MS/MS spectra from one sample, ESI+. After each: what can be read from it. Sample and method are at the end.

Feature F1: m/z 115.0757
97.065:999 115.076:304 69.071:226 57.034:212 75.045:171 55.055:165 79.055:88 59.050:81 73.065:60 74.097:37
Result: Likely formula C6H10O2 ([M+H]+, ion C6H11O2+). Confidence 0.98. tR 9.3 min.
Chance of each structure for C6H10O2 [M+H]+: 0.19 Hexane-2,5-dione, CC(=O)CCC(C)=O | 0.08 4-hydroxyhex-4-en-2-one, CC=C(O)CC(C)=O | 0.04 1-prop-1-en-2-yloxypropan-2-one, C=C(C)OCC(C)=O | 0.69 something else

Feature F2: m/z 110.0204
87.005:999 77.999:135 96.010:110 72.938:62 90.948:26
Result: No annotation. tR 11.9 min.

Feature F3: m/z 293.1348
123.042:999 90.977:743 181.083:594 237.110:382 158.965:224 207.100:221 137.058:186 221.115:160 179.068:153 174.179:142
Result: Not annotated. tR 11.8 min.

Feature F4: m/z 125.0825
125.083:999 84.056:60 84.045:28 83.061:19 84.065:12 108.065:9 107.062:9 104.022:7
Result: Unassigned. tR 11.8 min.

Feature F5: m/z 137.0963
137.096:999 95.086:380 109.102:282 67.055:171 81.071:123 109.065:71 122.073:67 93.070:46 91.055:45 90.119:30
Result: Ion formula C9H13O+; adduct and structure open. Confidence 1.00. tR 9.1 min.

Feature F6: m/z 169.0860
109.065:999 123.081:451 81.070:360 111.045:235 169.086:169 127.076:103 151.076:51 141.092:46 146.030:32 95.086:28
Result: Likely formula C9H12O3 ([M+H]+, ion C9H13O3+). Confidence 0.82. tR 12.4 min.
Chance of each structure for C9H12O3 [M+H]+: 0.27 3-methyl-2-(3-oxobutyl)-2H-furan-5-one, CC(=O)CCC1OC(=O)C=C1C | 0.14 3,5-dimethyl-5-(2-oxopropyl)furan-2-one, CC(=O)CC1(C)C=C(C)C(=O)O1 | 0.05 CC(=O)CCC1=C(C)COC1=O (in silico) | 0.54 something else

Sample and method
Organism or sample type: Homo sapiens
MS platform: Q Exactive
Preparation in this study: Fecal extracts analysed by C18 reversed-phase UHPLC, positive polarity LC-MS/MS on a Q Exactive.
This injection: time: day 10; method: C18 RP-UHPLC, positive LC-MS/MS, Q Exactive; material: feces
Project: SEED - Hyperbaric Follow-Up Nov 2020
